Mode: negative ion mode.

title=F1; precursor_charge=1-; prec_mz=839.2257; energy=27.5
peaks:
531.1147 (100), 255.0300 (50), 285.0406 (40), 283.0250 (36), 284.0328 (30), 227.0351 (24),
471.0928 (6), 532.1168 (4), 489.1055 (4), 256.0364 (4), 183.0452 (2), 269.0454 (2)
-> C37H43O22-; most likely C37H44O22 as [M-H]-. No structure assigned. Class: Flavonoids. Confidence 0.93.
Peak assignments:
  531.1147 C25H23O13-
  471.0928 C23H19O11-
  285.0406 C15H9O6-
  284.0328 C15H8O6-•
  227.0351 C13H7O4-

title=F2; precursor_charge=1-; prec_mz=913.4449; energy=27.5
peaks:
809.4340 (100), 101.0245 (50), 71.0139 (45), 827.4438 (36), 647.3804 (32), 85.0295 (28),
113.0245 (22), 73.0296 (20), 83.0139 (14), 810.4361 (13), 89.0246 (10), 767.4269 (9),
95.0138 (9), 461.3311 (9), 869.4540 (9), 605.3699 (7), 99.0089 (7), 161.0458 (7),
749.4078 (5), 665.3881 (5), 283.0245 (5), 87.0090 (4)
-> C45H69O19-; most likely C45H70O19 as [M-H]-. No structure assigned. Confidence 0.91.
Peak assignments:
  869.4540 C44H69O17- (CO2 lost)
  827.4438 C42H67O16- (C3H2O3 lost)
  809.4340 C42H65O15-
  647.3804 C36H55O10-
  605.3699 C34H53O9-
  161.0458 C6H9O5-
  113.0245 C5H5O3-
  101.0245 C4H5O3-
  99.0089 C4H3O3-
  95.0138 C5H3O2-
  89.0246 C3H5O3-
  87.0090 C3H3O3-
  85.0295 C4H5O2-
  83.0139 C4H3O2-
  73.0296 C3H5O2-
  71.0139 C3H3O2-

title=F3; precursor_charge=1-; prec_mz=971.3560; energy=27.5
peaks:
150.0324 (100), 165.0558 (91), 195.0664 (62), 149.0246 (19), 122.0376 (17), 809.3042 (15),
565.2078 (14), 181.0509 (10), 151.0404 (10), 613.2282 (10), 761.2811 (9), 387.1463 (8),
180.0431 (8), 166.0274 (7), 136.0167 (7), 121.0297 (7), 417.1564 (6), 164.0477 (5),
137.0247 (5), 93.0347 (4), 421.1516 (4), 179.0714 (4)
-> C48H59O21-; most likely C48H60O21 as [M-H]-. No structure assigned. Class: Lignan glycosides. Confidence 0.98.
Peak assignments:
  809.3042 C42H49O16-
  761.2811 C41H45O14-
  613.2282 C32H37O12-
  565.2078 C31H33O10-
  417.1564 C22H25O8-
  387.1463 C21H23O7-
  195.0664 C10H11O4-
  181.0509 C9H9O4-
  165.0558 C9H9O3-
  151.0404 C8H7O3-
  150.0324 C8H6O3-•
  149.0246 C8H5O3-
  137.0247 C7H5O3-
  122.0376 C7H6O2-•
  121.0297 C7H5O2-
  93.0347 C6H5O-

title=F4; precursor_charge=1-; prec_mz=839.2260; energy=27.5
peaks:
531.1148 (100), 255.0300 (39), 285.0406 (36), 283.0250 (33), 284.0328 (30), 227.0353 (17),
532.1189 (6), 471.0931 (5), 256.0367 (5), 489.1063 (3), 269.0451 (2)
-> C37H43O22-; most likely C37H44O22 as [M-H]-. No structure assigned. Class: Flavonoids. Confidence 0.93.
Peak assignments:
  531.1148 C25H23O13-
  471.0931 C23H19O11-
  285.0406 C15H9O6-
  284.0328 C15H8O6-•
  227.0353 C13H7O4-

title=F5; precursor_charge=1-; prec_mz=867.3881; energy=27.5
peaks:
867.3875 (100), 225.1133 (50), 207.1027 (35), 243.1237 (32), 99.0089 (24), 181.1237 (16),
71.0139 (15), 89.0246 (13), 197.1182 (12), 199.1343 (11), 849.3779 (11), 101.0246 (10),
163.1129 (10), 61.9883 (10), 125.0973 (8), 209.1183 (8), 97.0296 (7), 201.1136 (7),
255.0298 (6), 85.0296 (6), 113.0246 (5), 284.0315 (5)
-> The ion is C39H63O21-. Confidence 0.97.
Peak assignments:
  867.3875 precursor
  849.3779 C39H61O20- (H2O lost)
  243.1237 C12H19O5-
  225.1133 C12H17O4-
  209.1183 C12H17O3-
  207.1027 C12H15O3-
  201.1136 C10H17O4-
  199.1343 C11H19O3-
  197.1182 C11H17O3-
  181.1237 C11H17O2-
  163.1129 C11H15O-
  125.0973 C8H13O-
  113.0246 C5H5O3-
  101.0246 C4H5O3-
  99.0089 C4H3O3-
  97.0296 C5H5O2-
  89.0246 C3H5O3-
  85.0296 C4H5O2-
  71.0139 C3H3O2-

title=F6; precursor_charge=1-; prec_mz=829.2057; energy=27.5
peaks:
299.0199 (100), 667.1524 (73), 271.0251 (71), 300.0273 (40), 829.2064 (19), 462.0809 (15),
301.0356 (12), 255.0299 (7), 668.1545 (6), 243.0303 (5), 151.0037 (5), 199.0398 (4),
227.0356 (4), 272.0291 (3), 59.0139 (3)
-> C35H41O23-; most likely C35H42O23 as [M-H]-. No structure assigned. Class: Flavonoids. Confidence 0.98.
Peak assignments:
  829.2064 precursor
  667.1524 C29H31O18-
  462.0809 C21H18O12-•
  301.0356 C15H9O7-
  300.0273 C15H8O7-•
  243.0303 C13H7O5-
Ranked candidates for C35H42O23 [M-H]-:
  CC(=O)OCC1OC(OC2C(Oc3c(-c4ccc(O)c(O)c4)oc4cc(OC5OC(CO)C(O)C(O)C5O)cc(O)c4c3=O)OC(CO)C(O)C2O)C(O)C(O)C1O (in silico) (11%)
  something else (89%)

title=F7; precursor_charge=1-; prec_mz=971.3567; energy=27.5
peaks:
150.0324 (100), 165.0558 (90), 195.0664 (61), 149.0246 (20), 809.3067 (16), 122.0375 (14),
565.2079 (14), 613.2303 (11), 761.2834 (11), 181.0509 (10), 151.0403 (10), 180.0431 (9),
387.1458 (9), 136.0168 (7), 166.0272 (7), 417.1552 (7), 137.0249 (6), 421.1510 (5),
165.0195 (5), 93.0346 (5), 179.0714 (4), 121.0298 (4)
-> C48H59O21-; most likely C48H60O21 as [M-H]-. No structure assigned. Class: Lignan glycosides. Confidence 0.98.
Peak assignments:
  761.2834 C41H45O14-
  613.2303 C32H37O12-
  565.2079 C31H33O10-
  421.1510 C21H25O9-
  417.1552 C22H25O8-
  387.1458 C21H23O7-
  195.0664 C10H11O4-
  181.0509 C9H9O4-
  179.0714 C10H11O3-
  165.0558 C9H9O3-
  165.0195 C8H5O4-
  151.0403 C8H7O3-
  150.0324 C8H6O3-•
  149.0246 C8H5O3-
  137.0249 C7H5O3-
  122.0375 C7H6O2-•
  121.0298 C7H5O2-
  93.0346 C6H5O-

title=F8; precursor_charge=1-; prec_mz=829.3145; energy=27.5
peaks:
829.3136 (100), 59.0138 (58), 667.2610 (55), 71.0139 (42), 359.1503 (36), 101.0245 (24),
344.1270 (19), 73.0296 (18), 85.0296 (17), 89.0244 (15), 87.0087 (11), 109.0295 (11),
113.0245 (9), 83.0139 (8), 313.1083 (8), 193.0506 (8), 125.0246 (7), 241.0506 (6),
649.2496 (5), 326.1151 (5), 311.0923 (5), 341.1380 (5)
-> Level 3: related to the [M-H]- ion of Isolariciresinol 9'-O-glucoside, COc1cc(C2c3cc(O)c(OC)cc3CC(CO)C2COC2OC(CO)C(O)C(O)C2O)ccc1O, with +C12H20O9 (+308.1107 Da). 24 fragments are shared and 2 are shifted. So [M-H]- of C38H54O20. The link is tentative.
Peak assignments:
  829.3136 precursor
  667.2610 C32H43O15-
  649.2496 C32H41O14-
  359.1503 C20H23O6-
  344.1270 C19H20O6-•
  313.1083 C18H17O5-
  311.0923 C18H15O5-
  241.0506 C14H9O4-
  113.0245 C5H5O3-
  109.0295 C6H5O2-
  101.0245 C4H5O3-
  89.0244 C3H5O3-
  87.0087 C3H3O3-
  85.0296 C4H5O2-
  83.0139 C4H3O2-
  73.0296 C3H5O2-
  71.0139 C3H3O2-
  59.0138 C2H3O2-

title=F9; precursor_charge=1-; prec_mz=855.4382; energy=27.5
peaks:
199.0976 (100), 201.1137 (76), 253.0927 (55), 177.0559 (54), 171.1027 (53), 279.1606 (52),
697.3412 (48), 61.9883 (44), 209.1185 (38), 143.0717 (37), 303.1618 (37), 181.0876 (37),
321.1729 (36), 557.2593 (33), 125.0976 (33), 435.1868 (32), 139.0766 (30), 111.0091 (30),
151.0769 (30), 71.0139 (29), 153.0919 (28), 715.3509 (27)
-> The ion is C43H67O17-. Confidence 0.90.
Peak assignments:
  557.2593 C27H41O12-
  435.1868 C19H31O11-
  303.1618 C18H23O4-
  279.1606 C16H23O4-
  253.0927 C9H17O8-
  209.1185 C12H17O3-
  201.1137 C10H17O4-
  199.0976 C10H15O4-
  181.0876 C10H13O3-
  177.0559 C10H9O3-
  171.1027 C9H15O3-
  153.0919 C9H13O2-
  151.0769 C9H11O2-
  143.0717 C7H11O3-
  139.0766 C8H11O2-
  125.0976 C8H13O-
  111.0091 C5H3O3-
  71.0139 C3H3O2-

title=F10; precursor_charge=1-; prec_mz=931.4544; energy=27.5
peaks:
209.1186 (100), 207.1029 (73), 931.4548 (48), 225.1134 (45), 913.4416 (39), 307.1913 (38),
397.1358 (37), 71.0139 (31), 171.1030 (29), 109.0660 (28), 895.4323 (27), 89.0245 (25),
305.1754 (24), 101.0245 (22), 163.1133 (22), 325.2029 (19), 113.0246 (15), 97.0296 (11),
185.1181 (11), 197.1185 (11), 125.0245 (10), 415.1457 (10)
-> C45H71O20-; most likely C45H72O20 as [M-H]-. No structure assigned. Confidence 0.92.
Peak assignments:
  931.4548 precursor
  913.4416 C45H69O19- (H2O lost)
  895.4323 C45H67O18- (2 H2O lost)
  415.1457 C15H27O13-
  397.1358 C15H25O12-
  325.2029 C18H29O5-
  307.1913 C18H27O4-
  305.1754 C18H25O4-
  225.1134 C12H17O4-
  209.1186 C12H17O3-
  207.1029 C12H15O3-
  197.1185 C11H17O3-
  185.1181 C10H17O3-
  171.1030 C9H15O3-
  163.1133 C11H15O-
  125.0245 C6H5O3-
  113.0246 C5H5O3-
  109.0660 C7H9O-
  101.0245 C4H5O3-
  97.0296 C5H5O2-
  89.0245 C3H5O3-
  71.0139 C3H3O2-

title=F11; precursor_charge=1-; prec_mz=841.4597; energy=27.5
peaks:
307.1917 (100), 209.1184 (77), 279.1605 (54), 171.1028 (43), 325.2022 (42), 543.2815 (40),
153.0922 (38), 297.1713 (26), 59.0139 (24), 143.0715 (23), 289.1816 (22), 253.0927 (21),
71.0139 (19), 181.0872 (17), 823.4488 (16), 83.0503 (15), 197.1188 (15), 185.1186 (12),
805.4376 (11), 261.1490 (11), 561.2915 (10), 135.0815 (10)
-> The ion is C43H69O16-. Confidence 0.97.
Peak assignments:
  823.4488 C43H67O15- (H2O lost)
  805.4376 C43H65O14- (2 H2O lost)
  561.2915 C27H45O12-
  543.2815 C27H43O11-
  325.2022 C18H29O5-
  307.1917 C18H27O4-
  297.1713 C16H25O5-
  289.1816 C18H25O3-
  279.1605 C16H23O4-
  261.1490 C16H21O3-
  253.0927 C9H17O8-
  209.1184 C12H17O3-
  197.1188 C11H17O3-
  185.1186 C10H17O3-
  181.0872 C10H13O3-
  171.1028 C9H15O3-
  153.0922 C9H13O2-
  143.0715 C7H11O3-
  135.0815 C9H11O-
  83.0503 C5H7O-
  71.0139 C3H3O2-
  59.0139 C2H3O2-

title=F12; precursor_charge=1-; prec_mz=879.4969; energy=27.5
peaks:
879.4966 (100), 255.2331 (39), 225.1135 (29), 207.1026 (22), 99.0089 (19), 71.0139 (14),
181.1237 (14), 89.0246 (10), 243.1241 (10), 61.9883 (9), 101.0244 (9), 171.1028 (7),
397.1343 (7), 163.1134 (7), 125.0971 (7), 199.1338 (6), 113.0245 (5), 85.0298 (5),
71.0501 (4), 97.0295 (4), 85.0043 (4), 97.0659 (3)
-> The ion is C43H75O18-. Confidence 0.93.
Peak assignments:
  879.4966 precursor
  397.1343 C15H25O12-
  255.2331 C16H31O2-
  243.1241 C12H19O5-
  225.1135 C12H17O4-
  207.1026 C12H15O3-
  199.1338 C11H19O3-
  181.1237 C11H17O2-
  171.1028 C9H15O3-
  163.1134 C11H15O-
  125.0971 C8H13O-
  113.0245 C5H5O3-
  101.0244 C4H5O3-
  99.0089 C4H3O3-
  97.0659 C6H9O-
  97.0295 C5H5O2-
  89.0246 C3H5O3-
  85.0298 C4H5O2-
  71.0501 C4H7O-
  71.0139 C3H3O2-

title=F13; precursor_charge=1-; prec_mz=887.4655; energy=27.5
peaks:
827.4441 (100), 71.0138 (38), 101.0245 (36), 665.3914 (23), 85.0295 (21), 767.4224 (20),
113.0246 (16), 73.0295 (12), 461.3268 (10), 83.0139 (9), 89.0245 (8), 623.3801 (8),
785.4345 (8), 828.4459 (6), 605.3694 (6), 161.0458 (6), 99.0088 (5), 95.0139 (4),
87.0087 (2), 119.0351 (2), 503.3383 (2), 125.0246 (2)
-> The ion is C44H71O18-. Confidence 0.98.
Peak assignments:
  827.4441 C42H67O16- (C2H4O2 lost)
  785.4345 C40H65O15-
  767.4224 C40H63O14-
  665.3914 C36H57O11-
  623.3801 C34H55O10-
  605.3694 C34H53O9-
  461.3268 C28H45O5-
  161.0458 C6H9O5-
  113.0246 C5H5O3-
  101.0245 C4H5O3-
  99.0088 C4H3O3-
  95.0139 C5H3O2-
  89.0245 C3H5O3-
  85.0295 C4H5O2-
  83.0139 C4H3O2-
  73.0295 C3H5O2-
  71.0138 C3H3O2-

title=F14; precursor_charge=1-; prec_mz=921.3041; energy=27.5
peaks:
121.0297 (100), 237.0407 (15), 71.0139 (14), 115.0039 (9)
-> The ion is C43H53O22-. Confidence 0.93.
Peak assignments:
  237.0407 C11H9O6-
  121.0297 C7H5O2-
  115.0039 C4H3O4-
  71.0139 C3H3O2-

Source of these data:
Study organism: Aconitum carmichaelii
Instrument: Q Exactive
Project: Reference metabolome of Aconitum carmichaelii, several tissues, redundant spectra removed
